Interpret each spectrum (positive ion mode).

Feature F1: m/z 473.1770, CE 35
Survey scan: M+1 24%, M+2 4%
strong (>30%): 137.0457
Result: Unknown. Observed at 305 s.

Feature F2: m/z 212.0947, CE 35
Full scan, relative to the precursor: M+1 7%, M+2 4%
strong (>30%): 212.0949 [C7H18NO4S+ precursor]
medium (5-30%): 90.0918 [C4H12NO+]
weak (<5%): 58.0660 [C3H8N+] 72.0815 [C4H10N+] 123.0112 [C3H7O3S+] 168.0688 [C5H14NO3S+]
Result: Composition C7H18NO4S+; not identified further. Class: Organic sulfonic acids and derivatives. Observed at 286 s.

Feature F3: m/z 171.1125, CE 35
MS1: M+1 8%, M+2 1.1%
strong (>30%): 171.1127 [C8H15N2O2+ precursor]
medium (5-30%): 89.0714 [C3H9N2O+] 114.0916 [C6H12NO+] 125.1075 [C7H13N2+] 126.0915 [C7H12NO+] 154.0862 [C8H12NO2+]
weak (<5%): 72.0451 [C3H6NO+] 83.0860 [C6H11+] 84.0449 [C4H6NO+] 97.0650 108.0810 [C7H10N+] 125.1452 142.0862 [C7H12NO2+] 153.1021 [C8H13N2O+]
Result: Composition C8H15N2O2+; not identified further. Observed at 304 s.
Ranked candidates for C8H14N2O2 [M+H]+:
  1,5-diazecane-2,6-dione, O=C1CCCCNC(=O)CCN1, p=0.10
  not listed, p=0.90

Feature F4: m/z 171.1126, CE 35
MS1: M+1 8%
strong (>30%): 171.1127 [C8H15N2O2+ precursor]
medium (5-30%): 89.0715 [C3H9N2O+] 114.0916 [C6H12NO+] 125.1075 [C7H13N2+] 126.0914 [C7H12NO+] 142.0863 [C7H12NO2+] 154.0863 [C8H12NO2+]
weak (<5%): 72.0450 [C3H6NO+] 83.0861 [C6H11+] 84.0448 97.0652 108.0808 [C7H10N+] 153.1019 [C8H13N2O+]
Result: Composition C8H15N2O2+; not identified further. Observed at 283 s.
Ranked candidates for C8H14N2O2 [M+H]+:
  1,5-diazecane-2,6-dione, O=C1CCCCNC(=O)CCN1, p=0.10
  not listed, p=0.90

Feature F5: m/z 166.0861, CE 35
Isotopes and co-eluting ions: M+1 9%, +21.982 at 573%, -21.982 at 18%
strong (>30%): 120.0810 [C8H10N+] 166.0861 [C9H12NO2+ precursor]
medium (5-30%): 73.0654
weak (<5%): 59.0500 103.0546 [C8H7+] 121.0888 131.0490 [C9H7O+]
Result: Neutral formula C9H11NO2 ([M+H]+); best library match Phenylalanine, SMILES NC(Cc1ccccc1)C(=O)O. Class: Carboxylic acids and derivatives. Observed at 311 s.

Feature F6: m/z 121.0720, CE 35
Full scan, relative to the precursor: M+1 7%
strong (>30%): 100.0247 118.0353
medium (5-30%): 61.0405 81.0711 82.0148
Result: Unassigned. Observed at 299 s.

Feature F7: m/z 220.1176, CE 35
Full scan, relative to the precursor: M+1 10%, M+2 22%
strong (>30%): 90.0554 [C3H8NO2+] 130.0499 184.0968 [C9H14NO3+] 202.1072 [C9H16NO4+]
medium (5-30%): 72.0452 [C3H6NO+] 84.0449 85.0482 85.0652 [C5H9O+] 95.0498 [C6H7O+] 98.0239 [C4H4NO2+] 103.0757 [C5H11O2+] 116.0344 [C4H6NO3+] 124.0757 [C7H10NO+] 131.0534 142.0860 [C7H12NO2+] 185.0637 220.1177 [C9H18NO5+ precursor]
weak (<5%): 160.0970 [C7H14NO3+]
Result: [M+H]+ of C9H17NO5. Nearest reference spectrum pantothenic acid, C(=O)(NCCC(=O)O)C(O)C(C)(C)CO; the fit is partial, so an isomer is as likely. Belongs to Organic oxygen compounds / Organooxygen compounds. Observed at 289 s.

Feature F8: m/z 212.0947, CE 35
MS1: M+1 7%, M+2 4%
strong (>30%): 212.0950 [C7H18NO4S+ precursor]
medium (5-30%): 90.0919 [C4H12NO+] 123.0112 [C3H7O3S+]
weak (<5%): 58.0660 [C3H8N+] 72.0815 [C4H10N+] 168.0689 [C5H14NO3S+]
Result: Composition C7H18NO4S+; not identified further. Class: Organic sulfonic acids and derivatives. Observed at 307 s.

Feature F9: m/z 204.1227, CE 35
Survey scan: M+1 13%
strong (>30%): 85.0290 [C4H5O2+] 204.1230 [C9H18NO4+ precursor]
medium (5-30%): 60.0815 [C3H10N+] 145.0495 [C6H9O4+]
weak (<5%): 85.0083 144.1019 [C7H14NO2+]
Result: Composition C9H18NO4+; not identified further. Class: Carboxylic acids and derivatives. Observed at 298 s.

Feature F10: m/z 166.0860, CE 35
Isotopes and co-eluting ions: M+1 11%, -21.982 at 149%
strong (>30%): 120.0810 [C8H10N+ phenylalanine immonium]
medium (5-30%): 73.0654 [C4H9O+]
weak (<5%): 103.0546 107.0496 131.0491 166.0863 [C9H12NO2+ precursor]
Result: C9H11NO2, seen as [M+H]+; assigned to Phenylalanine, NC(Cc1ccccc1)C(=O)O. Class: Carboxylic acids and derivatives. Observed at 286 s.
Ranked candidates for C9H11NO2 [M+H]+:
  Phenylalanine, NC(Cc1ccccc1)C(=O)O, p=0.93
  not listed, p=0.07

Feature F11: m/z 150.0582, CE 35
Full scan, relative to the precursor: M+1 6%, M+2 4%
strong (>30%): 104.0532 [C4H10NS+] 133.0318 [C5H9O2S+]
medium (5-30%): 56.0503 [C3H6N+] 61.0114 [C2H5S+] 87.0268 [C4H7S+] 102.0553 [C4H8NO2+] 150.0582 [C5H12NO2S+ precursor]
weak (<5%): 74.0244 [C2H4NO2+] 74.0608 [C3H8NO+] 85.0292 [C4H5O2+]
Result: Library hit: Methionine; C5H11NO2S; [M+H]+; CSCCC(N)C(=O)O. Class: Carboxylic acids and derivatives. Observed at 323 s.

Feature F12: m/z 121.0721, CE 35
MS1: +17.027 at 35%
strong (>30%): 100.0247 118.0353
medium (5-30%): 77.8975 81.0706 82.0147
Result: Unknown. Observed at 323 s.

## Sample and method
Organism: Mus musculus
MS platform: Thermo Q Exactive Orbitrap
Treatment: 13C-glucose infusion of dam for 3 hours
Genotype: Akita diabetic dam
Time: embryonic day 18
Health: diabetic pregnancy (hyperglycemic)
Material: fetal brain
Sample: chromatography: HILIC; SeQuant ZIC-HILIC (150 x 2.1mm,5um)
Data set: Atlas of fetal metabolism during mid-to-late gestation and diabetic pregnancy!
